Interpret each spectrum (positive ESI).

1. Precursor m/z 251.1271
strong (>30%): 149.0597 [C9H9O2+] 205.1226 [C13H17O2+] 233.1174 [C14H17O3+]
medium (5-30%): 80.9482 90.8748 251.1245
-> C14H19O4+; most likely C14H18O4 as [M+H]+. No structure assigned. (p = 1.00). Retention 270 s.
Structure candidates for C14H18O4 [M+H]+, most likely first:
  22% 5-(4-ethoxyphenyl)-3-methyl-5-oxopentanoic acid, CCOc1ccc(C(=O)CC(C)CC(=O)O)cc1
  17% 6-(4-ethoxyphenyl)-6-oxohexanoic acid, CCOc1ccc(C(=O)CCCCC(=O)O)cc1
  61% something else

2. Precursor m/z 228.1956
strong (>30%): 81.0700 [C6H9+] 83.0857 [C6H11+] 95.0855 [C7H11+] 109.1012 [C8H13+] 175.1480 [C13H19+] 212.0655
medium (5-30%): 67.0546 [C5H7+] 97.1012 [C7H13+] 133.1015 [C10H13+] 193.1591 [C13H21O+]
-> Ion formula C13H26NO2+; adduct and structure open. (p = 1.00). Retention 274 s.

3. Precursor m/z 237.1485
strong (>30%): 191.1429 [C13H19O+] 219.1380 [C14H19O2+]
medium (5-30%): 57.0704 [C4H9+] 90.9767 109.0647 [C7H9O+] 109.1014 [C8H13+] 163.0387 172.9770 181.0503 237.1481 [C14H21O3+ precursor]
-> C14H21O3+; most likely C14H20O3 as [M+H]+. No structure assigned. (p = 0.71). Retention 277 s.

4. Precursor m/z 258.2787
strong (>30%): 240.2686 [C16H34N+] 258.2789 [C16H36NO+ precursor]
medium (5-30%): 55.0547 [C4H7+] 57.0703 [C4H9+] 69.0702 [C5H9+] 83.0857 [C6H11+] 97.1012 [C7H13+] 241.2720
-> C16H36NO+; most likely C16H35NO as [M+H]+. No structure assigned. (p = 0.99). Retention 280 s.
Structure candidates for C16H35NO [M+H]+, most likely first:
  22% 1-aminohexadecan-2-ol, CCCCCCCCCCCCCCC(O)CN
  3% CCCCCCCCCCCCC(O)CCCN (in silico)
  75% something else

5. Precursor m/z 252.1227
strong (>30%): 196.0604 [C9H10NO4+] 224.0918 [C11H14NO4+] 252.1229 [C13H18NO4+ precursor]
medium (5-30%): 81.0701 [C6H9+] 95.0857 [C7H11+] 210.0762 [C10H12NO4+]
weak (<5%): 80.9479 121.1004 [C9H13+] 133.1016 [C10H13+] 174.1287 [C12H16N+]
-> C13H18NO4+; most likely C13H17NO4 as [M+H]+. No structure assigned. (p = 0.96). Retention 292 s.
Structure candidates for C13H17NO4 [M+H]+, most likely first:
  53% CCOC(=O)c1cc(C(=O)OCC)c(C)nc1C
  8% diethyl 2-ethylpyridine-3,5-dicarboxylate, CCOC(=O)c1cnc(CC)c(C(=O)OCC)c1
  39% something else

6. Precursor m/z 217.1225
strong (>30%): 111.0441 [C6H7O2+] 157.1012 [C12H13+] 189.1269 [C13H17O+] 217.1233 [C14H17O2+ precursor]
medium (5-30%): 77.0057 80.9481 83.0859 [C6H11+] 157.0265 171.1175 [C13H15+] 199.1109 [C14H15O+]
-> Ion formula C14H17O2+; adduct and structure open. (p = 0.99). Retention 293 s.

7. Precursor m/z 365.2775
strong (>30%): 126.0525 [C4H9NNaO2+] 262.2140 [C15H29NNaO+] 307.2714 [C17H36N2NaO+] 365.2780 [C19H38N2NaO3+ precursor]
medium (5-30%): 240.2321 [C15H30NO+]
weak (<5%): 224.9389 263.2172 308.2751
-> Lauramidopropyl betaine, CCCCCCCCCCCC(=O)NCCC[N+](C)(C)CC(=O)[O-] or a close isomer (C19H38N2O3, [M+Na]+). (p = 0.94). Retention 294 s.
Structure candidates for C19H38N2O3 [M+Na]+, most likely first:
  94% Lauramidopropyl betaine, CCCCCCCCCCCC(=O)NCCC[N+](C)(C)CC(=O)[O-]
  6% something else

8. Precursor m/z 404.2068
strong (>30%): 105.0699 [C8H9+] 121.0648 [C8H9O+]
medium (5-30%): 69.0338 [C4H5O+] 93.0699 [C7H9+] 129.0546 [C6H9O3+] 147.0651 [C6H11O4+]
weak (<5%): 106.0732
-> C22H30NO6+; most likely C22H26O6 as [M+NH4]+. No structure assigned. (p = 0.98). Retention 302 s.
Structure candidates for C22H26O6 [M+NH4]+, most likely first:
  47% Cc1ccc(C2OC3COC(c4ccc(C)cc4)OC3C(C(O)CO)O2)cc1
  9% Cc1ccc(C2OCC(C(O)C(O)C3COC(c4ccc(C)cc4)O3)O2)cc1
  4% Cc1ccccc1C1OC2COC(c3ccccc3C)OC2C(C(O)CO)O1
  3% Cc1ccc(C2OCC(C3OC(c4ccc(C)cc4)OC3C(O)CO)O2)cc1
  37% something else

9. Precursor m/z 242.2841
strong (>30%): 242.2843 [C16H36N+ precursor]
medium (5-30%): 57.0703 [C4H9+] 71.0858 [C5H11+] 130.1590 [C8H20N+]
-> Ion formula C16H36N+; adduct and structure open. (p = 1.00). Retention 318 s.

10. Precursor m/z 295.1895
strong (>30%): 57.0703 [C4H9+] 85.0285 [C4H5O2+] 101.0233 [C4H5O3+] 175.1114 [C12H15O+] 221.1171 [C13H17O3+]
medium (5-30%): 95.0490 [C6H7O+] 139.1115 [C9H15O+] 193.1220 [C12H17O2+] 239.1281 [C13H19O4+] 295.1904 [C17H27O4+ precursor]
-> C17H27O4+; most likely C17H26O4 as [M+H]+. No structure assigned. (p = 0.87). Retention 325 s.

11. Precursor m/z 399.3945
strong (>30%): 100.1121 [C6H14N+] 381.3842 [C24H49N2O+] 399.3946 [C24H51N2O2+ precursor]
medium (5-30%): 117.1386 [C6H17N2+] 364.3581 [C24H46NO+] 382.3875
weak (<5%): 83.0857 [C6H11+]
-> Ion formula C24H51N2O2+; adduct and structure open. (p = 1.00). Retention 326 s.

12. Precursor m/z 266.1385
strong (>30%): 196.0604 [C9H10NO4+] 224.0919 [C11H14NO4+]
medium (5-30%): 109.1011 [C8H13+] 266.1386 [C14H20NO4+ precursor]
weak (<5%): 225.0956
-> Ion formula C14H20NO4+; adduct and structure open. (p = 0.99). Retention 328 s.

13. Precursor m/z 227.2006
strong (>30%): 69.0703 [C5H9+] 90.9767 95.0855 [C7H11+] 107.0855 [C8H11+] 109.1012 [C8H13+] 121.1012 [C9H13+] 135.1168 149.1326 [C11H17+] 151.1482 [C11H19+] 191.1795 [C14H23+]
-> Ion formula C14H27O2+; adduct and structure open. (p = 1.00). Retention 330 s.

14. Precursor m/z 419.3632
strong (>30%): 105.0699 [C8H9+] 117.0699 [C9H9+] 131.0856 [C10H11+] 384.3263 [C26H42NO+]
medium (5-30%): 122.0965 [C8H12N+] 145.1012 [C11H13+] 355.2999 [C25H39O+] 385.3294 401.3531 [C26H45N2O+] 419.3628 [C26H47N2O2+ precursor]
-> C26H47N2O2+; most likely C26H46N2O2 as [M+H]+. No structure assigned. (p = 0.85). Retention 331 s.

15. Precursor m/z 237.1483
strong (>30%): 57.0704 [C4H9+] 119.0494 [C8H7O+]
medium (5-30%): 89.0600 90.9768 153.0914 [C9H13O2+] 170.8062 219.1372 [C14H19O2+] 237.1484 [C14H21O3+ precursor]
-> Ion formula C14H21O3+; adduct and structure open. (p = 0.98). Retention 348 s.

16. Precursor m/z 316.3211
strong (>30%): 88.0758 316.3211 [C19H42NO2+ precursor]
medium (5-30%): 57.0704 [C4H9+] 70.0654 106.0863 149.0597 150.0631 253.1940 255.2316
weak (<5%): 85.1015 [C6H13+]
-> Ion formula C19H42NO2+; adduct and structure open. (p = 1.00). Retention 353 s.

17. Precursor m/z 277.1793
strong (>30%): 57.0704 [C4H9+] 147.0441 [C9H7O2+] 165.0547 [C9H9O3+] 221.1175 [C13H17O3+]
medium (5-30%): 203.1068 [C13H15O2+]
weak (<5%): 166.0581 259.1698 [C17H23O2+]
-> Ion formula C17H25O3+; adduct and structure open. (p = 1.00). Retention 354 s.

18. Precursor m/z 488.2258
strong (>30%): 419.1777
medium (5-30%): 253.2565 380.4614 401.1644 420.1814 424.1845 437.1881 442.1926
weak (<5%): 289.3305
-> Unassigned. Retention 362 s.

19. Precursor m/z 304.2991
strong (>30%): 91.0543 [C7H7+] 304.2994 [C21H38N+ precursor]
medium (5-30%): 58.0656 [C3H8N+] 212.2374 [C14H30N+]
weak (<5%): 85.0649 213.2410
-> Benzododecinium, CCCCCCCCCCCC[N+](C)(C)Cc1ccccc1 or a close isomer (C21H38N, [M]+). (p = 0.96). Retention 368 s.
Structure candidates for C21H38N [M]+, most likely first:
  96% Benzododecinium, CCCCCCCCCCCC[N+](C)(C)Cc1ccccc1
  4% something else

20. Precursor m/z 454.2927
strong (>30%): 313.2730 [C19H37O3+]
medium (5-30%): 59.0196 62.0605 [C2H8NO+] 119.1564 269.1003 314.2767
-> LPE 16:0, C21H44NO7P, [M+H]+; lysophosphatidylethanolamine by its class-specific fragments. Retention 371 s.

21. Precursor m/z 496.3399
strong (>30%): 104.1070 [C5H14NO+] 184.0734 [C5H15NO4P+]
medium (5-30%): 86.0964 [C5H12N+] 496.3366 [C24H51NO7P+ precursor]
weak (<5%): 125.0000 [C2H6O4P+]
-> Level 3: LPC 16:0 | C24H50NO7P | [M+H]+. Retention 373 s.

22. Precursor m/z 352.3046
strong (>30%): 89.0598 133.0862 195.1226 [C8H19O5+]
medium (5-30%): 57.0704 [C4H9+] 71.0860 [C5H11+] 85.1012 [C6H13+] 90.9765 151.0965 [C6H15O4+] 335.2802 [C18H39O5+] 352.3015
-> C18H42NO5+; most likely C18H38O5 as [M+NH4]+. No structure assigned. (p = 0.96). Retention 376 s.
Structure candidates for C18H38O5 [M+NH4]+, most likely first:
  37% 2-[2-[2-(2-decoxyethoxy)ethoxy]ethoxy]ethanol, CCCCCCCCCCOCCOCCOCCOCCO
  5% 2-[2-[2-[2-(8-methylnonoxy)ethoxy]ethoxy]ethoxy]ethanol, CC(C)CCCCCCCOCCOCCOCCOCCO
  58% something else

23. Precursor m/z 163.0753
strong (>30%): 105.0336 [C7H5O+]
medium (5-30%): 72.9373 100.0244 113.9635 116.9669 131.9751 139.9821 140.0298 163.0751 [C10H11O2+ precursor]
weak (<5%): 84.9598
-> Ion formula C10H11O2+; adduct and structure open. (p = 0.94). Retention 379 s.
Structure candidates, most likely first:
  5% 3-hydroxypropyl benzoate, O=C(OCCCO)c1ccccc1 as [M+H-H2O]+
  5% Benzoylacetone, CC(=O)CC(=O)c1ccccc1 as [M+H]+
  4% Allyl benzoate, C=CCOC(=O)c1ccccc1 as [M+H]+
  86% something else

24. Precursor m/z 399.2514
strong (>30%): 55.0547 [C4H7+] 57.0704 [C4H9+] 83.0857 [C6H11+] 101.0961 [C6H13O+] 199.0730 [C6H16O5P+] 299.1614 [C12H28O6P+]
medium (5-30%): 59.0496 [C3H7O+] 98.9842 [H4O4P+] 124.9997 [C2H6O4P+] 143.0105 [C2H8O5P+]
-> Ion formula C18H40O7P+; adduct and structure open. Likely class: Organic phosphoric acids and derivatives. (p = 1.00). Retention 390 s.

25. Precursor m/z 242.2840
strong (>30%): 57.0704 [C4H9+] 71.0858 [C5H11+] 242.2843 [C16H36N+ precursor]
medium (5-30%): 85.1013 [C6H13+]
-> Ion formula C16H36N+; adduct and structure open. (p = 1.00). Retention 392 s.

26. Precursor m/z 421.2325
strong (>30%): 146.9818 [C2H5NaO4P+] 321.1436 [C12H27NaO6P+] 421.2329 [C18H39NaO7P+ precursor]
medium (5-30%): 203.0444 [C6H13NaO4P+] 221.0551 [C6H15NaO5P+]
weak (<5%): 141.0885 [C6H14NaO2+] 322.1474
-> C18H39NaO7P+; most likely C18H39O7P as [M+Na]+. No structure assigned. (p = 1.00). Retention 392 s.
Structure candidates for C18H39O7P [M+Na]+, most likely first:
  17% Tri(butoxyethyl)phosphate, CCCCOCCOP(=O)(OCCOCCCC)OCCOCCCC
  83% something else

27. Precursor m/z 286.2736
strong (>30%): 69.0702 [C5H9+] 95.0856 [C7H11+] 109.1013 [C8H13+] 121.1013 [C9H13+] 123.1169 [C9H15+] 137.1326 [C10H17+] 149.1326 [C11H17+] 251.2004 269.2110 269.2468 [C17H33O2+]
-> C17H36NO2+; most likely C17H32O2 as [M+NH4]+. No structure assigned. (p = 0.94). Retention 395 s.

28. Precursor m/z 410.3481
strong (>30%): 89.0598 133.0860
medium (5-30%): 57.0704 [C4H9+] 71.0860 [C5H11+] 85.1013 [C6H13+] 177.1124 239.1488 [C10H23O6+] 393.3203 [C21H45O6+]
-> C21H48NO6+; most likely C21H44O6 as [M+NH4]+. No structure assigned. (p = 0.99). Retention 401 s.
Structure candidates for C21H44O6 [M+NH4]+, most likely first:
  56% 2-[2-[2-[2-(2-undecoxyethoxy)ethoxy]ethoxy]ethoxy]ethanol, CCCCCCCCCCCOCCOCCOCCOCCOCCO
  6% CC(C)CCCCCCCCOCCOCCOCCOCCOCCO
  5% CCCCCCCC(C)CCOCCOCCOCCOCCOCCO
  5% CCC(C)CCCCCCCOCCOCCOCCOCCOCCO
  28% something else

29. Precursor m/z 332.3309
strong (>30%): 91.0542 [C7H7+] 332.3312 [C23H42N+ precursor]
medium (5-30%): 58.0656 [C3H8N+] 149.0599 240.2690 [C16H34N+]
weak (<5%): 150.0632
-> Benzyl-dimethyl-tetradecylammonium, CCCCCCCCCCCCCC[N+](C)(C)Cc1ccccc1 or a close isomer (C23H42N, [M]+). (p = 0.94). Retention 409 s.
Structure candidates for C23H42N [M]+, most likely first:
  94% Benzyl-dimethyl-tetradecylammonium, CCCCCCCCCCCCCC[N+](C)(C)Cc1ccccc1
  6% something else

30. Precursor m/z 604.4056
strong (>30%): 71.0858 [C5H11+] 87.0443 [C4H7O2+] 103.0390 [C4H7O3+]
medium (5-30%): 85.1012 [C6H13+] 89.0602 [C4H9O2+] 121.0649 [C8H9O+] 131.0706 [C6H11O3+] 133.0862 [C6H13O3+] 175.0965 [C8H15O4+] 247.2073 [C17H27O+]
-> C31H58NO10+; most likely C31H54O10 as [M+NH4]+. No structure assigned. (p = 0.97). Retention 409 s.
Structure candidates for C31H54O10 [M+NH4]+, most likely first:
  50% CCCCCCCCCc1ccc(OCCOCCOCCOCCOCCOCCOCCOCC(=O)O)cc1
  7% CCC(C)CCC(CC)c1ccc(OCCOCCOCCOCCOCCOCCOCCOCC(=O)O)cc1
  43% something else

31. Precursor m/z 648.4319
strong (>30%): 87.0442 [C4H7O2+] 103.0391 [C4H7O3+]
medium (5-30%): 71.0859 [C5H11+] 85.1016 [C6H13+] 89.0599 [C4H9O2+] 131.0706 [C6H11O3+] 133.0856 [C6H13O3+] 147.0654 [C6H11O4+] 247.2060 [C17H27O+] 291.2307 [C19H31O2+]
-> C33H62NO11+; most likely C33H58O11 as [M+NH4]+. No structure assigned. (p = 0.98). Retention 411 s.
Structure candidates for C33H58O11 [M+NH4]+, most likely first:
  11% CCCCCCCCCc1ccc(OCCOCCOCCOCCOCCOCCOCCOCCOCC(=O)O)cc1 (in silico)
  5% CCC(C)CCC(CC)c1ccc(OCCOCCOCCOCCOCCOCCOCCOCCOCC(=O)O)cc1
  84% something else

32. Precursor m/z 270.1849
strong (>30%): 214.1591 [C15H20N+]
medium (5-30%): 57.0341 [C3H5O+] 57.0704 [C4H9+] 69.0704 [C5H9+] 95.0855 [C7H11+] 109.1013 [C8H13+] 212.1441 [C15H18N+] 215.1627 228.2316 270.1849 [C18H24NO+ precursor]
-> C18H24NO+; most likely C18H23NO as [M+H]+. No structure assigned. (p = 0.98). Retention 411 s.

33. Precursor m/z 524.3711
strong (>30%): 104.1070 [C5H14NO+] 184.0735 [C5H15NO4P+]
medium (5-30%): 86.0967 [C5H12N+] 125.0002 [C2H6O4P+] 524.3727 [C26H55NO7P+ precursor]
weak (<5%): 60.0813 [C3H10N+]
-> LPC 18:0, C26H54NO7P, [M+H]+; lysophosphatidylcholine by its class-specific fragments. Retention 412 s.

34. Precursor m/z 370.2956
strong (>30%): 57.0704 [C4H9+] 71.0858 [C5H11+] 85.1011 [C6H13+] 89.0597 121.0648 [C8H9O+] 165.0910 [C10H13O2+] 227.1281 [C12H19O4+]
medium (5-30%): 93.0700 [C7H9+] 133.0858 139.0758 [C8H11O2+]
-> C21H40NO4+; most likely C21H36O4 as [M+NH4]+. No structure assigned. Likely class: Phenol ethers. (p = 0.96). Retention 413 s.
Structure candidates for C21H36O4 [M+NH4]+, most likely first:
  29% CCCCCCC(C)(C)c1ccc(OCCOCCOCCO)cc1
  71% something else

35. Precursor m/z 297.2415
strong (>30%): 95.0492 [C6H7O+] 232.9282 250.9384
medium (5-30%): 57.0705 [C4H9+] 84.9598 95.0856 [C7H11+] 109.1011 [C8H13+] 221.1904 [C15H25O+] 279.2325 [C18H31O2+] 297.2396 [C18H33O3+ precursor]
-> Ion formula C18H33O3+; adduct and structure open. (p = 0.94). Retention 416 s.

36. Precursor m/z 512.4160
strong (>30%): 89.0598 [C4H9O2+] 133.0860 [C6H13O3+] 327.2019 [C14H31O8+]
medium (5-30%): 57.0703 [C4H9+] 85.1014 [C6H13+] 170.1089 177.1119 [C8H17O4+] 243.9591 327.3088 375.0724
-> C26H58NO8+; most likely C26H54O8 as [M+NH4]+. No structure assigned. Likely class: Organooxygen compounds. (p = 0.94). Retention 418 s.
Structure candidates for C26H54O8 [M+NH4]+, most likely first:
  30% Dodecylheptaglycol, CCCCCCCCCCCCOCCOCCOCCOCCOCCOCCOCCO
  5% CCCCCCCCCCC(C)OCCOCCOCCOCCOCCOCCOCCO (in silico)
  65% something else

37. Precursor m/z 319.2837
strong (>30%): 57.0704 [C4H9+] 89.0597
medium (5-30%): 71.0858 [C5H11+] 80.9479 85.1012 [C6H13+] 133.0858 151.0968 [C6H15O4+]
-> Triethylene Glycol Monododecyl Ether, C18H38O4, [M+H]+, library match (level 2). SMILES CCCCCCCCCCCCOCCOCCOCCO Branching and double-bond position are not determined by this spectrum. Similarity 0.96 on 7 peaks. Retention 427 s.

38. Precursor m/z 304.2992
strong (>30%): 304.2993 [C21H38N+ precursor]
medium (5-30%): 80.0497 [C5H6N+] 90.9767 111.1168 [C8H15+]
weak (<5%): 57.0703 [C4H9+] 69.0701 [C5H9+] 71.0857 [C5H11+]
-> Cetylpyridinium, CCCCCCCCCCCCCCCC[n+]1ccccc1 or a close isomer (C21H38N, [M]+). (p = 0.91). Retention 429 s.
Structure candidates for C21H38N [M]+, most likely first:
  91% Cetylpyridinium, CCCCCCCCCCCCCCCC[n+]1ccccc1
  9% something else

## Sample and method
Sample: blank injection
